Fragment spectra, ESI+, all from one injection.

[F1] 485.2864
313.2726 ; intensité 1000 "C19H37O3+",
155.0101 ; intensité 120 "C3H8O5P+",
71.0857 ; intensité 117,
57.0703 ; intensité 108,
314.2760 ; intensité 105,
98.9839 ; intensité 84,
85.1012 ; intensité 81,
95.0852 ; intensité 69,
81.0699 ; intensité 50,
109.1010 ; intensité 48 "C8H13+",
83.0854 ; intensité 47,
449.2657 ; intensité 45 "C22H42O7P+ loss of 2 H2O",
443.2500 ; intensité 42,
97.1009 ; intensité 36,
67.0544 ; intensité 34
Identity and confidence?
C22H45O9P, [M+H]+: LPG 16:0 or an isomer (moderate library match). Compound class: lysophosphatidylglycerol. Eluted at 6.5 min.

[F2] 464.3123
292.2989 ; intensité 1000 "C20H38N+",
310.3093 ; intensité 623 "C20H40NO+",
464.3126 ; intensité 298 "precursor",
446.3021 ; intensité 262 "C23H45NO5P+ loss of H2O",
84.0807 ; intensité 103 "C5H10N+",
95.0854 ; intensité 95 "C7H11+",
293.3024 ; intensité 90,
81.0698 ; intensité 78 "C6H9+",
390.2764 ; intensité 73 "C20H41NO4P+ loss of C3H6O2",
155.0101 ; intensité 70 "C3H8O5P+",
69.0701 ; intensité 56 "C5H9+",
83.0854 ; intensité 53 "C6H11+",
109.1009 ; intensité 53 "C8H13+",
67.0544 ; intensité 53 "C5H7+",
98.9839 ; intensité 49 "H4O4P+",
311.3125 ; intensité 46,
70.0653 ; intensité 40 "C4H8N+",
58.0655 ; intensité 39,
55.0546 ; intensité 37,
173.0205 ; intensité 36,
97.1011 ; intensité 35,
142.0262 ; intensité 32
What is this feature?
C23H47NO6P+; most likely C23H46NO6P as [M+H]+. No structure assigned. Class: Glycerophospholipids. Eluted at 6.5 min.
Candidates for C23H46NO6P [M+H]+, with the chance of each: CCCCCC=CCC=CCCCCCCCCNCCOP(=O)(O)OCC(O)CO (in silico), p=13%; something else, p=87%

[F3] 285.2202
285.2197 ; intensité 1000 "precursor",
129.0694 ; intensité 331 "C10H9+",
267.2101 ; intensité 192 "C20H27+ loss of H2O",
145.1006 ; intensité 157 "C11H13+",
183.1161 ; intensité 145 "C14H15+",
201.1267 ; intensité 121 "C14H17O+ loss of C6H12",
157.1011 ; intensité 88 "C12H13+",
131.0854 ; intensité 86 "C10H11+",
169.1012 ; intensité 77 "C13H13+",
241.1944 ; intensité 71 "C18H25+ loss of C2H4O",
228.9769 ; intensité 64,
197.1318 ; intensité 63 "C15H17+ loss of C5H12O",
171.1166 ; intensité 60 "C13H15+",
173.0952 ; intensité 51 "C12H13O+",
215.1420 ; intensité 46 "C15H19O+ loss of C5H10",
155.0848 ; intensité 45 "C12H11+",
141.0693 ; intensité 39 "C11H9+",
117.0692 ; intensité 38 "C9H9+",
211.1473 ; intensité 38 "C16H19+ loss of C4H10O",
172.9514 ; intensité 37,
201.1634 ; intensité 36 "C15H21+ loss of C5H8O",
225.1626 ; intensité 33 "C17H21+ loss of C3H8O"
Annotation?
Composition C20H29O+; not identified further. Eluted at 6.5 min.

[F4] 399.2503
85.0284 ; intensité 1000 "C4H5O2+",
57.0703 ; intensité 158 "C4H9+ from *CCCC",
199.0723 ; intensité 130 "C6H16O5P+",
60.0811 ; intensité 119,
399.2516 ; intensité 95 "precursor",
101.0958 ; intensité 82 "C6H13O+ from *CCOCCCC",
83.0855 ; intensité 72 "C6H11+",
86.0316 ; intensité 60,
55.0546 ; intensité 49 "C4H7+",
299.1606 ; intensité 41 "C12H28O6P+ from *OP(=O)(OCCOCCCC)OCCOCCCC"
Best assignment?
C18H39O7P, seen as [M+H]+; assigned to Tri(butoxyethyl)phosphate, CCCCOCCOP(=O)(OCCOCCCC)OCCOCCCC. Class: Organic phosphoric acids and derivatives. Eluted at 6.5 min.
Candidates for C18H39O7P [M+H]+, with the chance of each: Tri(butoxyethyl)phosphate, CCCCOCCOP(=O)(OCCOCCCC)OCCOCCCC, p=92%; something else, p=8%

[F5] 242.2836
242.2836 ; intensité 1000 "precursor",
57.0702 ; intensité 447 "C4H9+",
71.0858 ; intensité 384 "C5H11+",
208.8834 ; intensité 277,
85.1011 ; intensité 105 "C6H13+",
236.8790 ; intensité 74,
213.8879 ; intensité 62
Annotation?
Composition C16H36N+; not identified further. Class: Organonitrogen compounds. Eluted at 6.5 min.

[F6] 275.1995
191.1427 ; intensité 1000 "C13H19O+ loss of C5H8O",
275.1995 ; intensité 239 "precursor",
111.0803 ; intensité 199 "C7H11O+",
181.1221 ; intensité 155 "C11H17O2+ loss of C7H10",
135.0803 ; intensité 141 "C9H11O+",
123.0803 ; intensité 96 "C8H11O+",
171.1166 ; intensité 80 "C13H15+",
192.1458 ; intensité 66,
257.1896 ; intensité 39,
69.0701 ; intensité 32,
121.1011 ; intensité 31,
109.1010 ; intensité 31,
159.1169 ; intensité 30,
145.1014 ; intensité 30,
199.1475 ; intensité 30
What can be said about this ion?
Composition C18H27O2+; not identified further. Eluted at 6.6 min.

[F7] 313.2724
313.2727 ; intensité 1000 "precursor",
57.0703 ; intensité 354 "C4H9+",
71.0857 ; intensité 258 "C5H11+",
85.1011 ; intensité 170 "C6H13+",
95.0853 ; intensité 153 "C7H11+",
81.0699 ; intensité 109 "C6H9+",
83.0855 ; intensité 94 "C6H11+",
57.0338 ; intensité 83 "C3H5O+",
109.1009 ; intensité 80 "C8H13+",
69.0701 ; intensité 66 "C5H9+",
97.1010 ; intensité 59 "C7H13+",
67.0545 ; intensité 58 "C5H7+",
55.0547 ; intensité 33 "C4H7+",
123.1165 ; intensité 32 "C9H15+",
89.0595 ; intensité 24,
257.2468 ; intensité 19 "C16H33O2+ loss of C3H4O",
111.1166 ; intensité 16 "C8H15+",
239.2358 ; intensité 16 "C16H31O+ loss of C3H6O2"
Annotation?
Composition C19H37O3+; not identified further. Class: Glycerolipids. Eluted at 6.6 min.

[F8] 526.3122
341.3044 ; intensité 1000 "C21H41O3+",
57.0703 ; intensité 171 "C4H9+",
71.0857 ; intensité 166 "C5H11+",
85.1011 ; intensité 117 "C6H13+",
342.3076 ; intensité 117,
95.0853 ; intensité 102 "C7H11+",
81.0699 ; intensité 68 "C6H9+",
97.1010 ; intensité 59 "C7H13+",
109.1010 ; intensité 57 "C8H13+",
88.0392 ; intensité 56 "C3H6NO2+",
83.0855 ; intensité 51 "C6H11+",
57.0339 ; intensité 51 "C3H5O+",
123.1164 ; intensité 34,
69.0701 ; intensité 33,
285.2787 ; intensité 33
Identity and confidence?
Composition C24H49NO9P+; not identified further. Class: Glycerophospholipids. Eluted at 6.6 min.

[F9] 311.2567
311.2571 ; intensité 1000 "precursor",
69.0701 ; intensité 500 "C5H9+",
83.0855 ; intensité 488 "C6H11+",
81.0698 ; intensité 395 "C6H9+",
95.0853 ; intensité 328 "C7H11+",
121.1010 ; intensité 308 "C9H13+",
97.1010 ; intensité 263 "C7H13+",
67.0544 ; intensité 226 "C5H7+",
135.1166 ; intensité 217 "C10H15+",
55.0546 ; intensité 207 "C4H7+",
57.0339 ; intensité 204 "C3H5O+",
57.0703 ; intensité 171 "C4H9+",
109.1009 ; intensité 147 "C8H13+",
93.0698 ; intensité 140 "C7H9+",
107.0853 ; intensité 128 "C8H11+",
79.0543 ; intensité 99 "C6H7+",
71.0857 ; intensité 96 "C5H11+",
149.1323 ; intensité 93 "C11H17+",
97.0647 ; intensité 89 "C6H9O+",
123.1171 ; intensité 76 "C9H15+",
219.2107 ; intensité 76 "C16H27+ loss of C3H8O3",
111.1166 ; intensité 69 "C8H15+"
Annotation?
Composition C19H35O3+; not identified further. Class: Glycerolipids. Eluted at 6.6 min.

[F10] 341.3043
341.3042 ; intensité 1000 "precursor",
57.0702 ; intensité 600 "C4H9+",
71.0857 ; intensité 505 "C5H11+",
85.1011 ; intensité 343 "C6H13+",
95.0853 ; intensité 295 "C7H11+",
81.0699 ; intensité 202 "C6H9+",
57.0339 ; intensité 179 "C3H5O+",
97.1010 ; intensité 165 "C7H13+",
109.1010 ; intensité 164 "C8H13+",
83.0855 ; intensité 157 "C6H11+",
69.0701 ; intensité 129 "C5H9+",
67.0545 ; intensité 99 "C5H7+",
123.1165 ; intensité 70 "C9H15+",
285.2773 ; intensité 68 "C18H37O2+ loss of C3H4O",
55.0546 ; intensité 67 "C4H7+",
111.1165 ; intensité 58 "C8H15+",
103.0752 ; intensité 41 "C5H11O2+",
89.0595 ; intensité 40,
137.1322 ; intensité 26 "C10H17+"
Which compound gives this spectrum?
Composition C21H41O3+; not identified further. Class: Glycerolipids. May be an in-source fragment. Eluted at 6.6 min.

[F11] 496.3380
184.0729 ; intensité 1000 "C5H15NO4P+",
104.1068 ; intensité 762 "C5H14NO+",
86.0963 ; intensité 155 "C5H12N+",
496.3415 ; intensité 45 "precursor"
Annotation?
Fragments are those of a lysophosphatidylcholine. Mass fits LPC 16:0, C24H50NO7P, as [M+H]+. Branching and the place of the chain on the backbone are not determined. Eluted at 6.6 min.

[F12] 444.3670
85.0283 ; intensité 1000 "C4H5O2+",
444.3676 ; intensité 494 "precursor",
60.0811 ; intensité 120 "C3H10N+",
145.0491 ; intensité 60 "C6H9O4+",
103.0386 ; intensité 41 "C4H7O3+",
144.1016 ; intensité 33
Best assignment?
Level 3: CAR 18:0;O | C25H49NO5 | [M+H]+. Eluted at 6.6 min.

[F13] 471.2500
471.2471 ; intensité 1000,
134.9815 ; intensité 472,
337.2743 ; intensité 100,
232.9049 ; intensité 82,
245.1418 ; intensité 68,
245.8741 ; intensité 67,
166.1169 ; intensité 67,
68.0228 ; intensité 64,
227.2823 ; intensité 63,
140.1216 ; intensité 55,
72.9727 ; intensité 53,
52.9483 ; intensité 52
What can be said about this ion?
Unknown. Eluted at 6.7 min.

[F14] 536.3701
184.0729 ; intensité 1000 "C5H15NO4P+",
104.1068 ; intensité 845 "C5H14NO+",
173.0803 ; intensité 547 "C8H13O4+",
99.0439 ; intensité 225 "C5H7O2+",
71.0493 ; intensité 223 "C4H7O+",
86.0963 ; intensité 180 "C5H12N+",
364.2592 ; intensité 94 "C18H39NO4P+",
100.1117 ; intensité 77 "C6H14N+",
266.2827 ; intensité 59 "C18H36N+",
164.1761 ; intensité 49,
213.9550 ; intensité 49,
60.0809 ; intensité 39,
50.0220 ; intensité 36
Which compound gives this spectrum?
Level 3: LPC 19:1 | C27H54NO7P | [M+H]+. Eluted at 6.7 min.

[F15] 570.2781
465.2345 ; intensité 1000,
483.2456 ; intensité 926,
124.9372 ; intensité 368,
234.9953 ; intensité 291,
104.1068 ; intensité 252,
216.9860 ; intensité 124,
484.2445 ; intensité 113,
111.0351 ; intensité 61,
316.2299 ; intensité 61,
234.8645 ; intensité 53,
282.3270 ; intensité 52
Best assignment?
No confident match or formula. Eluted at 6.7 min.

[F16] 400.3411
85.0284 ; intensité 1000 "C4H5O2+",
400.3413 ; intensité 291 "precursor",
60.0811 ; intensité 114 "C3H10N+",
341.2679 ; intensité 42 "C20H37O4+ loss of C3H9N"
Which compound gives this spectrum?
Composition C23H46NO4+; not identified further. Class: Fatty Acyls. Eluted at 6.7 min.

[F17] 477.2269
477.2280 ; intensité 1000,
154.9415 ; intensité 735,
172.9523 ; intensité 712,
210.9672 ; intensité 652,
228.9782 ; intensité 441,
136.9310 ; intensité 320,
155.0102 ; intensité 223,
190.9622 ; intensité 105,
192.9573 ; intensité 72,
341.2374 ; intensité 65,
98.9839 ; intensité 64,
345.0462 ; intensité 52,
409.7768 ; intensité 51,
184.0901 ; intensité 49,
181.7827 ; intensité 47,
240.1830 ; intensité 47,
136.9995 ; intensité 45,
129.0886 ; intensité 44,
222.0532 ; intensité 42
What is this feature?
Unknown. Eluted at 6.7 min.

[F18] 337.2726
337.2724 ; intensité 1000 "precursor",
95.0853 ; intensité 588 "C7H11+",
81.0699 ; intensité 552 "C6H9+",
67.0544 ; intensité 388 "C5H7+",
109.1010 ; intensité 329 "C8H13+",
69.0700 ; intensité 277 "C5H9+",
83.0856 ; intensité 246 "C6H11+",
55.0545 ; intensité 211 "C4H7+",
57.0338 ; intensité 187 "C3H5O+",
93.0700 ; intensité 179 "C7H9+",
121.1007 ; intensité 161 "C9H13+",
79.0542 ; intensité 124 "C6H7+",
123.1166 ; intensité 121 "C9H15+",
107.0852 ; intensité 119 "C8H11+",
91.0541 ; intensité 106 "C7H7+",
119.0855 ; intensité 98 "C9H11+",
97.1009 ; intensité 91 "C7H13+",
135.1163 ; intensité 91 "C10H15+",
105.0697 ; intensité 86 "C8H9+",
133.1008 ; intensité 49 "C10H13+",
137.1327 ; intensité 44 "C10H17+",
175.1482 ; intensité 40 "C13H19+"
Identity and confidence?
Composition C21H37O3+; not identified further. Eluted at 6.7 min.

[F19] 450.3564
85.0283 ; intensité 1000 "C4H5O2+",
450.3568 ; intensité 751 "precursor",
95.0853 ; intensité 270 "C7H11+",
60.0811 ; intensité 251 "C3H10N+",
81.0699 ; intensité 237 "C6H9+",
67.0545 ; intensité 137 "C5H7+",
109.1011 ; intensité 121 "C8H13+",
144.1013 ; intensité 81 "C7H14NO2+",
69.0700 ; intensité 66 "C5H9+",
136.9997 ; intensité 51,
155.0099 ; intensité 34,
313.2714 ; intensité 33,
93.0696 ; intensité 31
What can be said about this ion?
Composition C27H48NO4+; not identified further. Class: Fatty Acyls. Eluted at 6.7 min.

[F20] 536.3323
173.0805 ; intensité 1000 "C8H13O4+",
99.0440 ; intensité 417 "C5H7O2+",
71.0494 ; intensité 334 "C4H7O+",
364.2613 ; intensité 195 "C18H39NO4P+",
266.2833 ; intensité 146 "C18H36N+",
184.0722 ; intensité 54 "C5H15NO4P+",
129.0539 ; intensité 49 "C6H9O3+",
104.1067 ; intensité 49 "C5H14NO+"
What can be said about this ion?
Composition C26H51NO8P+; not identified further. Class: Glycerophospholipids. Eluted at 6.7 min.

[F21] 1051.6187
341.3047 ; intensité 1000 "C21H41O3+",
88.0392 ; intensité 509 "C3H6NO2+",
106.0496 ; intensité 352 "C3H8NO3+",
155.0100 ; intensité 326 "C3H8O5P+",
421.2708 ; intensité 119 "C21H42O6P+",
354.2997 ; intensité 88 "C21H40NO3+",
173.0213 ; intensité 81 "C3H10O6P+",
60.0449 ; intensité 74 "C2H6NO+",
71.0858 ; intensité 72 "C5H11+",
98.9841 ; intensité 72 "H4O4P+",
57.0702 ; intensité 66 "C4H9+",
342.3078 ; intensité 65,
109.1011 ; intensité 57 "C8H13+",
508.3033 ; intensité 55,
85.1011 ; intensité 54 "C6H13+",
95.0854 ; intensité 44 "C7H11+"
Annotation?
Composition C48H97N2O18P2+; not identified further. Class: Glycerophospholipids. Eluted at 6.8 min.

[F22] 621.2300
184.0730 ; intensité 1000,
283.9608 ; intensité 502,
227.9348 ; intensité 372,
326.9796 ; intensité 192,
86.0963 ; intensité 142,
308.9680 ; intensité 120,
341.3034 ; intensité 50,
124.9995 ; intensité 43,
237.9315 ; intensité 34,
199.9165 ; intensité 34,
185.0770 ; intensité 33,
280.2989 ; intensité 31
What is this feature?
Unassigned. Eluted at 6.8 min.

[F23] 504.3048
461.2618 ; intensité 1000 "C21H43NaO7P+ loss of C2H5N",
341.3038 ; intensité 246 "C21H41O3+",
443.2513 ; intensité 214 "C21H41NaO6P+ loss of C2H7NO",
120.9659 ; intensité 182,
195.0024 ; intensité 62 "C3H9NaO6P+",
462.2696 ; intensité 60,
504.3074 ; intensité 59 "precursor",
140.0237 ; intensité 42,
64.9113 ; intensité 34
Annotation?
Lipid LPE 18:0 (C23H48NO7P, [M+Na]+), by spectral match. Compound class: lysophosphatidylethanolamine. Eluted at 6.8 min.

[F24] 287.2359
287.2362 ; intensité 1000 "precursor",
269.2259 ; intensité 297 "C20H29+ loss of H2O",
133.1009 ; intensité 229 "C10H13+",
203.1794 ; intensité 120 "C15H23+ loss of C5H8O",
105.0697 ; intensité 111 "C8H9+",
145.1007 ; intensité 95 "C11H13+",
95.0856 ; intensité 92 "C7H11+",
119.0854 ; intensité 87 "C9H11+",
121.1010 ; intensité 86 "C9H13+",
185.1325 ; intensité 84 "C14H17+",
57.0702 ; intensité 82 "C4H9+",
62.0603 ; intensité 80,
147.0799 ; intensité 80 "C10H11O+",
189.1631 ; intensité 77 "C14H21+ loss of C6H10O",
91.0542 ; intensité 76 "C7H7+",
58.0655 ; intensité 75,
67.0546 ; intensité 73 "C5H7+",
147.1161 ; intensité 73 "C11H15+",
81.0699 ; intensité 71 "C6H9+",
149.0950 ; intensité 71 "C10H13O+",
171.1159 ; intensité 68 "C13H15+",
157.1015 ; intensité 67 "C12H13+"
Best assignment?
Composition C20H31O+; not identified further. Eluted at 6.8 min.

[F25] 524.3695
184.0728 ; intensité 1000 "C5H15NO4P+",
104.1067 ; intensité 911 "C5H14NO+",
86.0963 ; intensité 212 "C5H12N+",
124.9994 ; intensité 78 "C2H6O4P+",
524.3696 ; intensité 78 "precursor",
60.0811 ; intensité 57 "C3H10N+",
506.3584 ; intensité 43 "C26H53NO6P+ loss of H2O"
What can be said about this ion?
lysophosphatidylcholine; LPC 18:0; C26H54NO7P; [M+H]+. The spectrum gives chain length, not branching or attachment site. Eluted at 6.8 min.

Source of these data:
Organism: Mus musculus
Instrument: Q Exactive
Preparation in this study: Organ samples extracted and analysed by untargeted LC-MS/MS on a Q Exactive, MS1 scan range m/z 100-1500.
This injection: sex: female; material: lung
Project: ABX 3D Mouse Plates 22-28
Repository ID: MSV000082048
